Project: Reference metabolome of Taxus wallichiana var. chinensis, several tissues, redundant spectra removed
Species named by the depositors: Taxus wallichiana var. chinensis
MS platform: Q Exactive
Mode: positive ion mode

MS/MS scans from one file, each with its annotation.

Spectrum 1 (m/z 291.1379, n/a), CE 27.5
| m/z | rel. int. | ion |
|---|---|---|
| 291.138 | 100 | C20H19O2+ (precursor) |
| 263.143 | 21 | C19H19O+ loss of CO |
| 248.120 | 19 | C18H16O+• |
| 276.115 | 16 | C19H16O2+• |
| 245.132 | 11 | C19H17+ loss of CH2O2 |
| 273.127 | 11 | C20H17O+ loss of H2O |
| 233.096 | 9 | C17H13O+ loss of C3H6O |
| 220.125 | 7 | C17H16+• |
| 249.128 | 7 | C18H17O+ loss of C2H2O |
| 247.111 | 7 | C18H15O+ loss of C2H4O |
What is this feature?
Ion formula C20H19O2+; adduct and structure open.

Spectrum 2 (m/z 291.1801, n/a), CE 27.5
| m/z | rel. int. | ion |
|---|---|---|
| 85.029 | 100 | C4H5O2+ |
| 95.086 | 62 | C7H11+ |
| 67.055 | 47 | C5H7+ |
| 99.044 | 37 | C5H7O2+ |
| 93.070 | 35 | C7H9+ |
| 81.071 | 33 | C6H9+ |
| 219.138 | 29 | C14H19O2+ loss of H8O4 |
| 121.101 | 27 | C9H13+ |
| 79.055 | 26 | C6H7+ |
| 139.112 | 25 | C9H15O+ |
Annotation?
C14H27O6+; most likely C14H26O6 as [M+H]+. No structure assigned.

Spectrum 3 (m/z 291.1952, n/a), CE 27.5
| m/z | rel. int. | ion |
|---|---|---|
| 85.029 | 100 | C4H5O2+ |
| 95.086 | 94 | C7H11+ |
| 291.195 | 85 | C18H27O3+ (precursor) |
| 107.086 | 77 | C8H11+ |
| 67.055 | 68 | C5H7+ |
| 93.070 | 60 | C7H9+ |
| 123.044 | 58 | C7H7O2+ |
| 119.086 | 58 | C9H11+ |
| 121.101 | 55 | C9H13+ |
| 179.106 | 53 | C11H15O2+ |
What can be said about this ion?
Ion formula C18H27O3+; adduct and structure open.

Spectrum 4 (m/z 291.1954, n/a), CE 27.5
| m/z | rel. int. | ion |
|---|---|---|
| 135.081 | 100 | C9H11O+ |
| 291.195 | 81 | C18H27O3+ (precursor) |
| 109.065 | 59 | C7H9O+ |
| 79.055 | 27 | C6H7+ |
| 107.086 | 27 | C8H11+ |
| 131.086 | 24 | C10H11+ |
| 95.049 | 23 | C6H7O+ |
| 93.070 | 20 | C7H9+ |
| 273.184 | 18 |  |
| 81.071 | 17 | C6H9+ |
Which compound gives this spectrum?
Ion formula C18H27O3+; adduct and structure open.

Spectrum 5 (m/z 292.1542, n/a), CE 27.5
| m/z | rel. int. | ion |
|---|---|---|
| 292.154 | 100 | C16H22NO4+ (precursor) |
| 91.055 | 93 | C7H7+ |
| 83.086 | 76 | C6H11+ |
| 182.081 | 46 | C9H12NO3+ |
| 128.107 | 39 | C7H14NO+ |
| 55.055 | 38 | C4H7+ |
| 119.049 | 25 | C8H7O+ |
| 69.071 | 15 | C5H9+ |
| 139.039 | 15 | C7H7O3+ |
| 111.081 | 13 | C7H11O+ |
What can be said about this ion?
Ion formula C16H22NO4+; adduct and structure open.

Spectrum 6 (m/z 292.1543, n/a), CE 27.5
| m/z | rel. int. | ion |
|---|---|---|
| 292.155 | 100 | C16H22NO4+ (precursor) |
| 91.055 | 63 | C7H7+ |
| 83.086 | 50 | C6H11+ |
| 182.081 | 37 | C9H12NO3+ |
| 128.107 | 28 | C7H14NO+ |
| 55.055 | 25 | C4H7+ |
| 139.039 | 16 | C7H7O3+ |
| 140.042 | 13 |  |
| 119.049 | 12 | C8H7O+ |
| 69.071 | 12 | C5H9+ |
Identity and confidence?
Ion formula C16H22NO4+; adduct and structure open.

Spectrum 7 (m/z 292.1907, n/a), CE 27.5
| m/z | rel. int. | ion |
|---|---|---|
| 274.180 | 100 | C17H24NO2+ loss of H2O |
| 292.191 | 84 | C17H26NO3+ (precursor) |
| 256.170 | 7 | C17H22NO+ loss of 2 H2O |
| 231.138 | 7 | C15H19O2+ loss of C2H7NO |
| 203.143 | 6 | C14H19O+ loss of C3H7NO2 |
| 246.186 | 6 | C16H24NO+ loss of CH2O2 |
| 123.117 | 5 | C9H15+ |
| 213.128 | 5 | C15H17O+ loss of C2H9NO2 |
| 251.164 | 4 |  |
| 218.117 | 3 |  |
Which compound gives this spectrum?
C17H26NO3+; most likely C17H25NO3 as [M+H]+. No structure assigned.
Ranked candidates for C17H25NO3 [M+H]+: CC1(C)CCCC2(C)C3=C(CCC12)C(=O)N(CCO)C3=O (in silico) (12%); Phellinignin B, CC1CCC2=C(C(=O)NCCOC2=O)C2CC(C)(C)CC12 (7%); something else (81%)

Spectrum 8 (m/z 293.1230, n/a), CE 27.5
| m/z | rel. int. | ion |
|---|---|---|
| 131.070 | 100 | C6H11O3+ |
| 85.029 | 69 | C4H5O2+ |
| 113.060 | 37 | C6H9O2+ |
| 71.050 | 25 | C4H7O+ |
| 95.050 | 22 | C6H7O+ |
| 97.029 | 16 | C5H5O2+ |
| 145.049 | 16 | C6H9O4+ |
| 127.039 | 12 | C6H7O3+ |
| 69.034 | 12 | C4H5O+ |
| 206.081 | 11 |  |
What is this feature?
C12H21O8+; most likely C12H20O8 as [M+H]+. No structure assigned.
Ranked candidates for C12H20O8 [M+H]+: CC1(C)COC(=O)C1OC1OC(CO)C(O)C(O)C1O (20%); something else (80%)

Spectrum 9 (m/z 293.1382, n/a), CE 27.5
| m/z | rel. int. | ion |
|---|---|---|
| 149.023 | 100 | C8H5O3+ |
| 55.055 | 25 | C4H7+ |
| 203.070 | 24 | C12H11O3+ loss of C4H10O2 |
| 175.075 | 24 | C11H11O2+ |
| 275.128 | 8 | C16H19O4+ loss of H2O |
| 73.065 | 8 | C4H9O+ |
| 183.117 | 7 | C14H15+ |
| 131.086 | 7 | C10H11+ |
| 293.141 | 6 | C16H21O5+ (precursor) |
| 71.050 | 6 | C4H7O+ |
Annotation?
Ion formula C16H21O5+; adduct and structure open.

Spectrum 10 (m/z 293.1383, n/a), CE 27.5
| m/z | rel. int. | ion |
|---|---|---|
| 145.065 | 100 | C10H9O+ |
| 163.075 | 19 | C10H11O2+ |
| 205.086 | 13 | C12H13O3+ loss of C4H8O2 |
| 135.081 | 6 | C9H11O+ |
Annotation?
C16H21O5+; most likely C16H20O5 as [M+H]+. No structure assigned.
Ranked candidates for C16H20O5 [M+H]+: 10-Acetoxy-8,9-epoxythymol isobutyrate, CC(=O)OCC1OC1c1ccc(C)cc1OC(=O)C(C)C (28%); CC(=O)Oc1cc(C)ccc1C1(COC(=O)C(C)C)CO1 (5%); CC(=O)Oc1ccc(C2(COC(=O)C(C)C)CO2)c(C)c1 (4%); something else (63%)

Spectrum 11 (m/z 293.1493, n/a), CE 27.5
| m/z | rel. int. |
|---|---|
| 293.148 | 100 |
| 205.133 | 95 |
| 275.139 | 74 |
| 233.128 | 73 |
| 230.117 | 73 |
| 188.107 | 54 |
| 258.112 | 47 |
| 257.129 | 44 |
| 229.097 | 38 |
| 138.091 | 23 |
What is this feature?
Unassigned.

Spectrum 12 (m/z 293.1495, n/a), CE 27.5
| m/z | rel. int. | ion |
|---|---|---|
| 275.139 | 100 | C15H19N2O3+ loss of H2O |
| 293.149 | 89 | C15H21N2O4+ (precursor) |
| 247.144 | 45 | C14H19N2O2+ loss of CH2O2 |
| 219.149 | 13 | C13H19N2O+ loss of C2H2O3 |
| 257.128 | 6 | C15H17N2O2+ loss of 2 H2O |
| 229.133 | 5 | C14H17N2O+ loss of CH2O2 + H2O |
| 232.120 | 4 |  |
What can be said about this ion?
C15H21N2O4+; most likely C15H20N2O4 as [M+H]+. No structure assigned.

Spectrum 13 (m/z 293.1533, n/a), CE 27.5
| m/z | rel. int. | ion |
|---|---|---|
| 293.153 | 100 | C20H21O2+ (precursor) |
| 265.158 | 17 | C19H21O+ loss of CO |
| 275.143 | 14 | C20H19O+ loss of H2O |
| 260.119 | 11 | C19H16O+• |
| 247.148 | 9 | C19H19+ loss of CH2O2 |
| 249.127 | 8 | C18H17O+ loss of C2H4O |
| 209.095 | 8 | C15H13O+ loss of C5H8O |
| 223.112 | 8 | C16H15O+ loss of C4H6O |
| 232.124 | 8 | C18H16+• |
| 278.130 | 8 | C19H18O2+• |
Best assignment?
Ion formula C20H21O2+; adduct and structure open.

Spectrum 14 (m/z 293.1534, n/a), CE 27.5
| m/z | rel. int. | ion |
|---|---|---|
| 293.153 | 100 | C20H21O2+ (precursor) |
| 265.158 | 16 | C19H21O+ loss of CO |
| 275.143 | 10 | C20H19O+ loss of H2O |
| 247.148 | 10 | C19H19+ loss of CH2O2 |
| 232.124 | 9 |  |
| 251.142 | 9 |  |
| 250.134 | 8 |  |
| 260.120 | 7 | C19H16O+• |
| 278.130 | 7 | C19H18O2+• |
| 223.111 | 6 | C16H15O+ loss of C4H6O |
Identity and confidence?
Ion formula C20H21O2+; adduct and structure open.

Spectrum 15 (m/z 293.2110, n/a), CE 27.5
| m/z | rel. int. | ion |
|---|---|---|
| 275.200 | 100 | C18H27O2+ loss of H2O |
| 293.211 | 56 | C18H29O3+ (precursor) |
| 81.071 | 22 | C6H9+ |
| 69.071 | 18 | C5H9+ |
| 67.055 | 16 | C5H7+ |
| 105.070 | 15 | C8H9+ |
| 93.070 | 14 | C7H9+ |
| 133.101 | 14 | C10H13+ |
| 131.086 | 14 | C10H11+ |
| 257.190 | 13 | C18H25O+ loss of 2 H2O |
Identity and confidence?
C18H29O3+; most likely C18H28O3 as [M+H]+. No structure assigned. Class: Fatty Acyls.

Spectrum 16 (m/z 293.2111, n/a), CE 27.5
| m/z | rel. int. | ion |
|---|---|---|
| 81.071 | 100 | C6H9+ |
| 275.201 | 98 | C18H27O2+ loss of H2O |
| 293.211 | 79 | C18H29O3+ (precursor) |
| 67.055 | 50 | C5H7+ |
| 95.086 | 42 | C7H11+ |
| 119.086 | 42 | C9H11+ |
| 109.065 | 41 | C7H9O+ |
| 107.086 | 38 | C8H11+ |
| 93.070 | 38 | C7H9+ |
| 69.071 | 34 | C5H9+ |
What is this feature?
Ion formula C18H29O3+; adduct and structure open. Class: Fatty Acyls.

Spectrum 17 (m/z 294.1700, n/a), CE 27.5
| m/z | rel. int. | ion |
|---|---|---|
| 130.123 | 100 | C7H16NO+ |
| 91.055 | 50 | C7H7+ |
| 196.097 | 34 | C10H14NO3+ loss of C6H10O |
| 71.086 | 21 | C5H11+ |
| 120.081 | 19 | C8H10N+ |
| 99.081 | 11 | C6H11O+ |
| 294.171 | 11 | C16H24NO4+ (precursor) |
| 119.049 | 10 | C8H7O+ |
What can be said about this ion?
Ion formula C16H24NO4+; adduct and structure open.

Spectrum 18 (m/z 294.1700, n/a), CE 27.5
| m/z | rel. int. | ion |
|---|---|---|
| 91.055 | 100 | C7H7+ |
| 182.081 | 71 | C9H12NO3+ |
| 130.123 | 60 | C7H16NO+ |
| 85.102 | 34 | C6H13+ |
| 113.096 | 30 | C7H13O+ |
| 119.049 | 24 | C8H7O+ |
| 136.076 | 13 | C8H10NO+ |
| 294.169 | 12 | C16H24NO4+ (precursor) |
| 57.071 | 11 | C4H9+ |
| 106.065 | 10 | C7H8N+ |
What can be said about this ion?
Ion formula C16H24NO4+; adduct and structure open. Class: Fatty Acyls.

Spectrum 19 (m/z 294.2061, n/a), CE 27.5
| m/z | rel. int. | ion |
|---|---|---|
| 294.206 | 100 | C17H28NO3+ (precursor) |
| 276.196 | 28 | C17H26NO2+ loss of H2O |
| 156.066 | 12 | C7H10NO3+ |
| 128.071 | 12 | C6H10NO2+ |
| 152.071 | 11 | C8H10NO2+ |
| 123.117 | 9 | C9H15+ |
| 154.086 | 7 | C8H12NO2+ |
| 110.060 | 4 | C6H8NO+ |
| 149.132 | 4 | C11H17+ |
| 258.184 | 4 |  |
What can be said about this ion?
Ion formula C17H28NO3+; adduct and structure open.

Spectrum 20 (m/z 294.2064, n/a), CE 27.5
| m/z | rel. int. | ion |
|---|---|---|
| 294.206 | 100 | C17H28NO3+ (precursor) |
| 276.196 | 29 | C17H26NO2+ loss of H2O |
| 152.071 | 13 | C8H10NO2+ |
| 128.071 | 10 | C6H10NO2+ |
| 156.065 | 10 | C7H10NO3+ |
| 123.117 | 6 | C9H15+ |
| 248.201 | 5 | C16H26NO+ loss of CH2O2 |
| 187.148 | 4 | C14H19+ |
| 258.186 | 4 | C17H24NO+ loss of 2 H2O |
| 149.133 | 4 | C11H17+ |
What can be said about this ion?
Ion formula C17H28NO3+; adduct and structure open.

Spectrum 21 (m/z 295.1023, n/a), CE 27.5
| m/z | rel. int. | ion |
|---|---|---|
| 85.029 | 100 | C4H5O2+ |
| 73.029 | 51 | C3H5O2+ |
| 97.029 | 45 | C5H5O2+ |
| 133.050 | 41 | C5H9O4+ |
| 69.034 | 36 | C4H5O+ |
| 115.039 | 30 | C5H7O3+ |
| 57.034 | 27 | C3H5O+ |
| 145.049 | 22 | C6H9O4+ |
| 127.039 | 20 | C6H7O3+ |
| 55.019 | 16 | C3H3O+ |
Best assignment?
Ion formula C11H19O9+; adduct and structure open.

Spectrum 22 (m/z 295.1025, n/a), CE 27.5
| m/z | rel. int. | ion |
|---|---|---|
| 69.034 | 100 | C4H5O+ |
| 85.029 | 96 | C4H5O2+ |
| 97.029 | 73 | C5H5O2+ |
| 133.050 | 66 | C5H9O4+ |
| 115.039 | 61 | C5H7O3+ |
| 87.045 | 58 | C4H7O2+ |
| 57.034 | 33 | C3H5O+ |
| 73.029 | 31 | C3H5O2+ |
| 145.050 | 22 | C6H9O4+ |
| 127.039 | 18 | C6H7O3+ |
Which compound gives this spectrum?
Ion formula C11H19O9+; adduct and structure open.

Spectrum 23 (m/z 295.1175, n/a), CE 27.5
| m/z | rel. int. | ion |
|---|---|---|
| 97.029 | 100 | C5H5O2+ |
| 175.075 | 99 | C11H11O2+ |
| 151.075 | 76 | C9H11O2+ |
| 277.107 | 41 | C15H17O5+ loss of H2O |
| 187.075 | 37 | C12H11O2+ |
| 145.065 | 35 | C10H9O+ |
| 295.117 | 29 | C15H19O6+ (precursor) |
| 137.060 | 25 | C8H9O2+ |
| 189.091 | 23 | C12H13O2+ |
| 177.091 | 22 | C11H13O2+ |
Which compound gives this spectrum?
Ion formula C15H19O6+; adduct and structure open.

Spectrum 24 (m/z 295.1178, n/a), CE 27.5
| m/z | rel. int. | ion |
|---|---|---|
| 133.065 | 100 | C9H9O+ |
| 267.138 | 9 |  |
| 97.029 | 8 | C5H5O2+ |
| 225.091 | 6 |  |
| 105.070 | 5 | C8H9+ |
| 107.086 | 5 | C8H11+ |
| 151.075 | 4 |  |
| 252.115 | 3 |  |
| 183.081 | 3 |  |
Identity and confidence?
Ion formula C15H19O6+; adduct and structure open.

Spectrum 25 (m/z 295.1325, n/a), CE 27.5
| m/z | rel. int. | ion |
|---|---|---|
| 295.133 | 100 | C19H19O3+ (precursor) |
| 125.060 | 24 | C7H9O2+ |
| 249.126 | 12 |  |
| 207.117 | 12 | C16H15+ loss of C3H4O3 |
| 235.111 | 12 | C17H15O+ loss of C2H4O2 |
| 97.065 | 11 | C6H9O+ |
| 193.101 | 9 | C15H13+ |
| 209.096 | 8 | C15H13O+ loss of C4H6O2 |
| 171.081 | 8 | C12H11O+ |
| 267.138 | 7 | C18H19O2+ loss of CO |
Best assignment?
Ion formula C19H19O3+; adduct and structure open.
Ranked candidates for C19H20O4 [M+H-H2O]+: Cc1cc(=O)cc2c3c1CC1C4CC(C)C(CC2)(C(=O)O4)C31O (6%); CC1=CC(=O)C=C2CCC34C(=O)OC5C(OC6C1C2C3C56)C4C (5%); Hainanolidol, Cc1cc(=O)cc2c3c1CC1C4OC(=O)C(CC2)(C(C)C4O)C31 (3%); something else (86%)

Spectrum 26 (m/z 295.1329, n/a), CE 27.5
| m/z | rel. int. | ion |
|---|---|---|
| 163.075 | 100 | C10H11O2+ |
| 133.065 | 59 | C9H9O+ |
| 295.133 | 45 | C19H19O3+ (precursor) |
| 131.049 | 31 | C9H7O+ |
| 135.080 | 30 | C9H11O+ |
| 151.075 | 20 | C9H11O2+ |
| 145.065 | 17 | C10H9O+ |
| 121.065 | 16 | C8H9O+ |
| 103.055 | 14 | C8H7+ |
| 137.060 | 12 | C8H9O2+ |
What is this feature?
Ion formula C19H19O3+; adduct and structure open.

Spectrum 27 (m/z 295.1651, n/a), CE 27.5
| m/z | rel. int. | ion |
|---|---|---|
| 295.165 | 100 | C15H23N2O4+ (precursor) |
| 161.107 | 44 | C10H13N2+ |
| 136.076 | 33 | C8H10NO+ |
| 97.029 | 4 | C5H5O2+ |
| 91.055 | 3 | C7H7+ |
| 69.034 | 3 | C4H5O+ |
| 151.075 | 3 | C9H11O2+ |
| 103.076 | 3 | C5H11O2+ |
| 119.049 | 3 | C8H7O+ |
| 85.029 | 2 | C4H5O2+ |
Annotation?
C15H23N2O4+; most likely C15H22N2O4 as [M+H]+. No structure assigned.
Ranked candidates for C15H22N2O4 [M+H]+: Cc1cc2nc(C)n(CC(O)C(O)C(O)CO)c2cc1C (in silico) (16%); something else (84%)

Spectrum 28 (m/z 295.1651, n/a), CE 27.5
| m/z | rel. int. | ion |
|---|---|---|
| 124.076 | 100 | C7H10NO+ |
| 295.165 | 9 | C15H23N2O4+ (precursor) |
| 96.081 | 9 | C6H10N+ |
| 277.155 | 6 | C15H21N2O3+ loss of H2O |
| 172.096 | 3 |  |
| 112.076 | 3 |  |
What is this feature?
Ion formula C15H23N2O4+; adduct and structure open.

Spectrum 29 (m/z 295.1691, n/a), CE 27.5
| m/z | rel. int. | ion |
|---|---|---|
| 295.169 | 100 | C20H23O2+ (precursor) |
| 105.070 | 16 | C8H9+ |
| 277.158 | 13 | C20H21O+ loss of H2O |
| 267.174 | 12 | C19H23O+ loss of CO |
| 135.081 | 11 | C9H11O+ |
| 207.117 | 10 | C16H15+ loss of C4H8O2 |
| 169.101 | 10 | C13H13+ |
| 211.112 | 10 | C15H15O+ loss of C5H8O |
| 199.111 | 9 | C14H15O+ loss of C6H8O |
| 249.164 | 8 | C19H21+ loss of CH2O2 |
Identity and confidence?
Ion formula C20H23O2+; adduct and structure open.

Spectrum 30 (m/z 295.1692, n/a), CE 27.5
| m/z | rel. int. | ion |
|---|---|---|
| 295.169 | 100 | C20H23O2+ (precursor) |
| 133.101 | 18 | C10H13+ |
| 277.158 | 9 | C20H21O+ loss of H2O |
| 147.080 | 9 | C10H11O+ |
| 119.086 | 8 | C9H11+ |
| 267.174 | 7 | C19H23O+ loss of CO |
| 171.117 | 7 | C13H15+ |
| 175.075 | 6 | C11H11O2+ |
| 109.065 | 5 | C7H9O+ |
| 207.116 | 3 | C16H15+ loss of C4H8O2 |
Identity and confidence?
Ion formula C20H23O2+; adduct and structure open.

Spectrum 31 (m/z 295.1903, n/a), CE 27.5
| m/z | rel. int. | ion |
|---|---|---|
| 137.060 | 100 | C8H9O2+ |
| 277.181 | 44 | C17H25O3+ loss of H2O |
| 81.071 | 13 | C6H9+ |
| 111.045 | 9 | C6H7O2+ |
| 109.065 | 8 | C7H9O+ |
| 133.101 | 6 | C10H13+ |
| 69.071 | 6 | C5H9+ |
| 149.096 | 6 | C10H13O+ |
| 231.174 | 5 | C16H23O+ loss of CH2O2 + H2O |
| 67.055 | 5 | C5H7+ |
Identity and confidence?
C17H27O4+; most likely C17H26O4 as [M+H]+. No structure assigned.

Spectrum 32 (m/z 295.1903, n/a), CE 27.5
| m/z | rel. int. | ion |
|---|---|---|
| 93.070 | 100 | C7H9+ |
| 119.086 | 100 | C9H11+ |
| 91.055 | 91 | C7H7+ |
| 133.101 | 77 | C10H13+ |
| 105.070 | 70 | C8H9+ |
| 295.192 | 69 | C17H27O4+ (precursor) |
| 67.055 | 65 | C5H7+ |
| 185.132 | 63 | C14H17+ |
| 81.071 | 52 | C6H9+ |
| 95.086 | 50 | C7H11+ |
What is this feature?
Ion formula C17H27O4+; adduct and structure open.

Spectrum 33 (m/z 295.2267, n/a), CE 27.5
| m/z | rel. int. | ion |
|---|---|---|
| 69.071 | 100 | C5H9+ |
| 81.071 | 95 | C6H9+ |
| 295.225 | 85 | C18H31O3+ (precursor) |
| 277.216 | 77 | C18H29O2+ loss of H2O |
| 95.086 | 48 | C7H11+ |
| 93.070 | 46 | C7H9+ |
| 67.055 | 43 | C5H7+ |
| 135.117 | 42 | C10H15+ |
| 107.086 | 41 | C8H11+ |
| 133.101 | 36 | C10H13+ |
What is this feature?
Ion formula C18H31O3+; adduct and structure open.

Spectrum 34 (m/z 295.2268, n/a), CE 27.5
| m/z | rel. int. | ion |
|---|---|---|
| 179.143 | 100 | C12H19O+ |
| 93.070 | 83 | C7H9+ |
| 277.216 | 79 | C18H29O2+ loss of H2O |
| 71.086 | 62 | C5H11+ |
| 81.070 | 60 | C6H9+ |
| 135.117 | 51 | C10H15+ |
| 67.055 | 51 | C5H7+ |
| 107.086 | 51 | C8H11+ |
| 79.055 | 47 | C6H7+ |
| 121.101 | 46 | C9H13+ |
Identity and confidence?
Lipid FA 18:3;O (C18H30O3, [M+H]+), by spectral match. Only the carbons, unsaturation and extra oxygens of the chain are known. Class: fatty acid.

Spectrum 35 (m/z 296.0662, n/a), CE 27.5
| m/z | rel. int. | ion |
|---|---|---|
| 104.107 | 100 | C5H14NO+ choline |
| 296.066 | 72 | C8H20KNO6P+ (precursor) |
| 236.992 | 28 | C5H11KO6P+ loss of C3H9N |
| 86.097 | 25 | C5H12N+ |
Best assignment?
[M+K]+ of C8H20NO6P: Glycero-3-phosphocholine, C[N+](C)(C)CCOP(=O)([O-])OCC(O)CO. Class: Glycerophospholipids.
Ranked candidates for C8H20NO6P [M+K]+: Glycero-3-phosphocholine, C[N+](C)(C)CCOP(=O)([O-])OCC(O)CO (95%); something else (5%)

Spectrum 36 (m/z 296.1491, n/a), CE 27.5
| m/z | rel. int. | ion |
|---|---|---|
| 91.055 | 100 | C7H7+ |
| 69.071 | 68 | C5H9+ |
| 182.081 | 42 | C9H12NO3+ |
| 278.138 | 35 | C15H20NO4+ loss of H2O |
| 114.092 | 32 | C6H12NO+ |
| 119.049 | 22 | C8H7O+ |
| 296.148 | 21 | C15H22NO5+ (precursor) |
| 97.065 | 9 | C6H9O+ |
| 106.066 | 8 | C7H8N+ |
| 136.076 | 8 | C8H10NO+ |
What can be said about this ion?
C15H22NO5+; most likely C15H21NO5 as [M+H]+. No structure assigned.

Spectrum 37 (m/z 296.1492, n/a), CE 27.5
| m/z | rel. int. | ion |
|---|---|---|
| 91.055 | 100 | C7H7+ |
| 69.071 | 88 | C5H9+ |
| 278.138 | 71 |  |
| 182.081 | 47 | C9H12NO3+ |
| 114.092 | 38 | C6H12NO+ |
| 119.049 | 21 | C8H7O+ |
| 296.150 | 15 | C15H22NO5+ (precursor) |
| 97.065 | 10 | C6H9O+ |
| 115.075 | 9 | C6H11O2+ |
| 136.076 | 6 | C8H10NO+ |
Which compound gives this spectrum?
C15H22NO5+; most likely C15H21NO5 as [M+H]+. No structure assigned.

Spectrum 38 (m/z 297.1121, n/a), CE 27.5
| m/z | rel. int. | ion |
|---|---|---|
| 107.049 | 100 | C7H7O+ |
| 297.112 | 24 | C18H17O4+ (precursor) |
| 121.029 | 10 | C7H5O2+ |
| 267.101 | 7 | C17H15O3+ loss of CH2O |
Identity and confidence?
Ion formula C18H17O4+; adduct and structure open.
